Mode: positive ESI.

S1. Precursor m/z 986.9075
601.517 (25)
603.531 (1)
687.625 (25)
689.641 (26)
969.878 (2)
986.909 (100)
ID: triacylglycerol; TG 60:3; C63H116O6; [M+NH4]+. Observed at 11.4 min.
Peaks:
  m/z 986.909 C63H120NO6+ precursor
  m/z 689.641 C45H85O4+
  m/z 687.625 C45H83O4+
  m/z 603.531 C39H71O4+
  m/z 601.517 C39H69O4+

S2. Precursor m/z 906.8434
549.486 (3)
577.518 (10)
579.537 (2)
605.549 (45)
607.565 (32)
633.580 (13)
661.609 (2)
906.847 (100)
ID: Lipid: TG 54:1 (C57H108O6, [M+NH4]+). Observed at 11.1 min.
Peaks:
  m/z 906.847 C57H112NO6+ precursor
  m/z 661.609 C43H81O4+
  m/z 633.580 C41H77O4+
  m/z 607.565 C39H75O4+
  m/z 605.549 C39H73O4+
  m/z 579.537 C37H71O4+
  m/z 577.518 C37H69O4+
  m/z 549.486 C35H65O4+

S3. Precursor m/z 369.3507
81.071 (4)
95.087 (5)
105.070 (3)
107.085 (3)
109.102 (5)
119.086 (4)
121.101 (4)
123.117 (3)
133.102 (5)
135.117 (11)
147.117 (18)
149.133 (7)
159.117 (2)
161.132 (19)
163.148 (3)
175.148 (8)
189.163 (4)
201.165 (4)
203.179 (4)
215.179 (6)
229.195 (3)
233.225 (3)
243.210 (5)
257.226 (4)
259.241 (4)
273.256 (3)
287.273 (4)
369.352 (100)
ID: Ion formula C27H45+; adduct and structure open. Observed at 10.7 min.
Peaks:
  m/z 369.352 C27H45+ precursor
  m/z 287.273 C21H35+ (loss of C6H10)
  m/z 259.241 C19H31+
  m/z 257.226 C19H29+
  m/z 243.210 C18H27+
  m/z 233.225 C17H29+
  m/z 229.195 C17H25+
  m/z 215.179 C16H23+
  m/z 203.179 C15H23+
  m/z 189.163 C14H21+
  m/z 175.148 C13H19+
  m/z 163.148 C12H19+
  m/z 161.132 C12H17+
  m/z 159.117 C12H15+
  m/z 149.133 C11H17+
  m/z 147.117 C11H15+
  m/z 135.117 C10H15+
  m/z 133.102 C10H13+
  m/z 123.117 C9H15+
  m/z 121.101 C9H13+
  m/z 119.086 C9H11+
  m/z 109.102 C8H13+
  m/z 107.085 C8H11+
  m/z 105.070 C8H9+

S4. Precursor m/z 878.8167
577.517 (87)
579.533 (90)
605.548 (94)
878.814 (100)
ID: Level 3: TG 52:1 | C55H104O6 | [M+NH4]+. Observed at 10.9 min.
Peaks:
  m/z 878.814 C55H108NO6+ precursor
  m/z 605.548 C39H73O4+
  m/z 579.533 C37H71O4+
  m/z 577.517 C37H69O4+

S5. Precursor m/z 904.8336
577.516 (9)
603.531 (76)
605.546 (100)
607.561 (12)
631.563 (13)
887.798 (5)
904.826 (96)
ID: Lipid: TG 54:2 (C57H106O6, [M+NH4]+). Observed at 10.9 min.
Peaks:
  m/z 904.826 C57H110NO6+ precursor
  m/z 631.563 C41H75O4+
  m/z 605.546 C39H73O4+
  m/z 603.531 C39H71O4+
  m/z 577.516 C37H69O4+

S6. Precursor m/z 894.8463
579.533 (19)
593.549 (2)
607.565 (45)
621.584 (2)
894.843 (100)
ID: Level 3: TG 53:0 | C56H108O6 | [M+NH4]+. Observed at 11.2 min.
Peaks:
  m/z 894.843 C56H112NO6+ precursor
  m/z 621.584 C40H77O4+
  m/z 607.565 C39H75O4+
  m/z 593.549 C38H73O4+
  m/z 579.533 C37H71O4+

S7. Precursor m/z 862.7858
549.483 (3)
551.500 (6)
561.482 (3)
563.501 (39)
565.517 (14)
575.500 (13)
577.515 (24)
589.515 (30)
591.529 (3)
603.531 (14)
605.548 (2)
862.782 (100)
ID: Lipid: TG 51:2 (C54H100O6, [M+NH4]+). Only the total of carbons and double bonds is known. Observed at 10.6 min.
Peaks:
  m/z 862.782 C54H104NO6+ precursor
  m/z 605.548 C39H73O4+
  m/z 589.515 C38H69O4+
  m/z 575.500 C37H67O4+
  m/z 565.517 C36H69O4+
  m/z 563.501 C36H67O4+
  m/z 551.500 C35H67O4+

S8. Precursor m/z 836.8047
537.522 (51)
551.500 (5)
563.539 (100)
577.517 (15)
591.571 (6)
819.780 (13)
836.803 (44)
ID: Best ion formula, uncertain: C53H106NO5+. Observed at 11.0 min.
Peaks:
  m/z 836.803 C53H106NO5+ precursor
  m/z 819.780 C53H103O5+ (loss of NH3)
  m/z 591.571 C39H75O3+
  m/z 563.539 C37H71O3+
  m/z 537.522 C35H69O3+

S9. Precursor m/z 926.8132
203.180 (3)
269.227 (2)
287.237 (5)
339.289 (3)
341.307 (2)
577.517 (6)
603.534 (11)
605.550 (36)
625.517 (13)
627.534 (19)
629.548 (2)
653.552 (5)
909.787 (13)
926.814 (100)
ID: Level 3: TG 56:5 | C59H104O6 | [M+NH4]+. Only the total of carbons and double bonds is known. Observed at 10.6 min.
Peaks:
  m/z 926.814 C59H108NO6+ precursor
  m/z 909.787 C59H105O6+ (loss of NH3)
  m/z 653.552 C43H73O4+
  m/z 629.548 C41H73O4+
  m/z 627.534 C41H71O4+
  m/z 625.517 C41H69O4+
  m/z 605.550 C39H73O4+
  m/z 603.534 C39H71O4+
  m/z 577.517 C37H69O4+
  m/z 341.307 C21H41O3+
  m/z 339.289 C21H39O3+
  m/z 287.237 C20H31O+
  m/z 269.227 C20H29+
  m/z 203.180 C15H23+

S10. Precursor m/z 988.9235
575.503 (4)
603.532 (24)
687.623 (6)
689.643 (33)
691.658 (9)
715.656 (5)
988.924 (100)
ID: Level 3: TG 60:2 | C63H118O6 | [M+NH4]+. Observed at 11.7 min.
Peaks:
  m/z 988.924 C63H122NO6+ precursor
  m/z 715.656 C47H87O4+
  m/z 691.658 C45H87O4+
  m/z 689.643 C45H85O4+
  m/z 603.532 C39H71O4+
  m/z 575.503 C37H67O4+

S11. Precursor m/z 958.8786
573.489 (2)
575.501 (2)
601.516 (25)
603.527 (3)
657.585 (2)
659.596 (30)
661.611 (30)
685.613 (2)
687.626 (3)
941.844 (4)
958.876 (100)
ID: Lipid: TG 58:3 (C61H112O6, [M+NH4]+). Observed at 11.2 min.
Peaks:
  m/z 958.876 C61H116NO6+ precursor
  m/z 687.626 C45H83O4+
  m/z 685.613 C45H81O4+
  m/z 661.611 C43H81O4+
  m/z 659.596 C43H79O4+
  m/z 657.585 C43H77O4+
  m/z 601.516 C39H69O4+
  m/z 575.501 C37H67O4+
  m/z 573.489 C37H65O4+

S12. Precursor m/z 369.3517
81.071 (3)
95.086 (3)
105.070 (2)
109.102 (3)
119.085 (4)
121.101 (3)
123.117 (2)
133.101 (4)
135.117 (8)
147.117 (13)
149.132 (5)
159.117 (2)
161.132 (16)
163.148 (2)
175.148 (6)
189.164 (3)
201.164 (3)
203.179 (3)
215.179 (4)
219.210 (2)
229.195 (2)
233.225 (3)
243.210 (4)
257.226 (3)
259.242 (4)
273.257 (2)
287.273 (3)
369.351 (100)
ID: Ion formula C27H45+; adduct and structure open. Class: Steroids and steroid derivatives. Observed at 11.0 min.
Peaks:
  m/z 369.351 C27H45+ precursor
  m/z 287.273 C21H35+ (loss of C6H10)
  m/z 273.257 C20H33+ (loss of C7H12)
  m/z 259.242 C19H31+
  m/z 257.226 C19H29+
  m/z 243.210 C18H27+
  m/z 233.225 C17H29+
  m/z 229.195 C17H25+
  m/z 219.210 C16H27+
  m/z 215.179 C16H23+
  m/z 203.179 C15H23+
  m/z 201.164 C15H21+
  m/z 189.164 C14H21+
  m/z 175.148 C13H19+
  m/z 163.148 C12H19+
  m/z 161.132 C12H17+
  m/z 159.117 C12H15+
  m/z 149.132 C11H17+
  m/z 147.117 C11H15+
  m/z 135.117 C10H15+
  m/z 133.101 C10H13+
  m/z 123.117 C9H15+
  m/z 121.101 C9H13+
  m/z 119.085 C9H11+
  m/z 109.102 C8H13+
  m/z 105.070 C8H9+
  m/z 95.086 C7H11+

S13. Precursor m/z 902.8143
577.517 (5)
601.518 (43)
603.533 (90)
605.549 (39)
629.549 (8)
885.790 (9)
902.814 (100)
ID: Lipid: TG 54:3 (C57H104O6, [M+NH4]+). Observed at 10.7 min.
Peaks:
  m/z 902.814 C57H108NO6+ precursor
  m/z 885.790 C57H105O6+ (loss of NH3)
  m/z 629.549 C41H73O4+
  m/z 605.549 C39H73O4+
  m/z 603.533 C39H71O4+
  m/z 601.518 C39H69O4+
  m/z 577.517 C37H69O4+

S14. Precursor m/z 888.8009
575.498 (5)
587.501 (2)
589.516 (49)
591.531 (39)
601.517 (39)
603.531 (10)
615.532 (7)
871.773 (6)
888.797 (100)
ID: [M+NH4]+ of TG 53:3, C56H102O6 (rule-based lipid annotation). Observed at 10.6 min.
Peaks:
  m/z 888.797 C56H106NO6+ precursor
  m/z 871.773 C56H103O6+ (loss of NH3)
  m/z 615.532 C40H71O4+
  m/z 603.531 C39H71O4+
  m/z 601.517 C39H69O4+
  m/z 591.531 C38H71O4+
  m/z 589.516 C38H69O4+
  m/z 587.501 C38H67O4+

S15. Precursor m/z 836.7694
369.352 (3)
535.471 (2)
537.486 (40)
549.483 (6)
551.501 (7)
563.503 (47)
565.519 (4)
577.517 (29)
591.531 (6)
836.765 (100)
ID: [M+NH4]+ of TG 49:1, C52H98O6 (rule-based lipid annotation). Observed at 10.5 min.
Peaks:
  m/z 836.765 C52H102NO6+ precursor
  m/z 577.517 C37H69O4+
  m/z 565.519 C36H69O4+
  m/z 563.503 C36H67O4+
  m/z 551.501 C35H67O4+
  m/z 537.486 C34H65O4+
  m/z 535.471 C34H63O4+
  m/z 369.352 C27H45+

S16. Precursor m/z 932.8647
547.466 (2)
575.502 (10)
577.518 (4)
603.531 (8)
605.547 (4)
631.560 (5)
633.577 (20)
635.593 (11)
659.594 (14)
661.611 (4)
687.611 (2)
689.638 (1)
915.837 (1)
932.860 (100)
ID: [M+NH4]+ of TG 56:2, C59H110O6 (rule-based lipid annotation). Only the total of carbons and double bonds is known. Observed at 11.2 min.
Peaks:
  m/z 932.860 C59H114NO6+ precursor
  m/z 915.837 C59H111O6+ (loss of NH3)
  m/z 661.611 C43H81O4+
  m/z 659.594 C43H79O4+
  m/z 635.593 C41H79O4+
  m/z 605.547 C39H73O4+
  m/z 577.518 C37H69O4+
  m/z 575.502 C37H67O4+

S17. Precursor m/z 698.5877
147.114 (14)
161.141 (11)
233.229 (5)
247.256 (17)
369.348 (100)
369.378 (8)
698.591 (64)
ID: Unknown. Observed at 10.6 min.

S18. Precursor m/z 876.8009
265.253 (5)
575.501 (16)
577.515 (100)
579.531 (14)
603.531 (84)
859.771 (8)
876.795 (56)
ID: Level 3: TG 52:2 | C55H102O6 | [M+NH4]+. Observed at 10.7 min.
Peaks:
  m/z 876.795 C55H106NO6+ precursor
  m/z 859.771 C55H103O6+ (loss of NH3)
  m/z 603.531 C39H71O4+
  m/z 577.515 C37H69O4+
  m/z 575.501 C37H67O4+
  m/z 265.253 C18H33O+

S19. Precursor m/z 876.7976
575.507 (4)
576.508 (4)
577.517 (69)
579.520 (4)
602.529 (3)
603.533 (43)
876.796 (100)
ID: Level 3: TG 52:2 | C55H102O6 | [M+NH4]+. Sum composition; the individual chains are not resolved. Observed at 13.5 min.
Peaks:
  m/z 876.796 C55H106NO6+ precursor
  m/z 603.533 C39H71O4+
  m/z 577.517 C37H69O4+

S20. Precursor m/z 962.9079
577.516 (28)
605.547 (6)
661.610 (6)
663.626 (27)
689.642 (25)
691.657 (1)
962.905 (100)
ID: [M+NH4]+ of TG 58:1, C61H116O6 (rule-based lipid annotation). Sum composition; the individual chains are not resolved. Observed at 11.7 min.
Peaks:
  m/z 962.905 C61H120NO6+ precursor
  m/z 691.657 C45H87O4+
  m/z 689.642 C45H85O4+
  m/z 663.626 C43H83O4+
  m/z 661.610 C43H81O4+
  m/z 605.547 C39H73O4+
  m/z 577.516 C37H69O4+

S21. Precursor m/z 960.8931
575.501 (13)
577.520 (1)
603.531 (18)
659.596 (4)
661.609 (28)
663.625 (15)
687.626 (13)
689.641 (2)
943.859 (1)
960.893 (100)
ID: Level 3: TG 58:2 | C61H114O6 | [M+NH4]+. Sum composition; the individual chains are not resolved. Observed at 11.4 min.
Peaks:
  m/z 960.893 C61H118NO6+ precursor
  m/z 689.641 C45H85O4+
  m/z 687.626 C45H83O4+
  m/z 663.625 C43H83O4+
  m/z 661.609 C43H81O4+
  m/z 659.596 C43H79O4+
  m/z 603.531 C39H71O4+
  m/z 577.520 C37H69O4+
  m/z 575.501 C37H67O4+

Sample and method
Source: Homo sapiens
Study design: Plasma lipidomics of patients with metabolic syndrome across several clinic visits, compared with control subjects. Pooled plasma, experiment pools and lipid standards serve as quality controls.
Material: plasma
Clinical group: control
Data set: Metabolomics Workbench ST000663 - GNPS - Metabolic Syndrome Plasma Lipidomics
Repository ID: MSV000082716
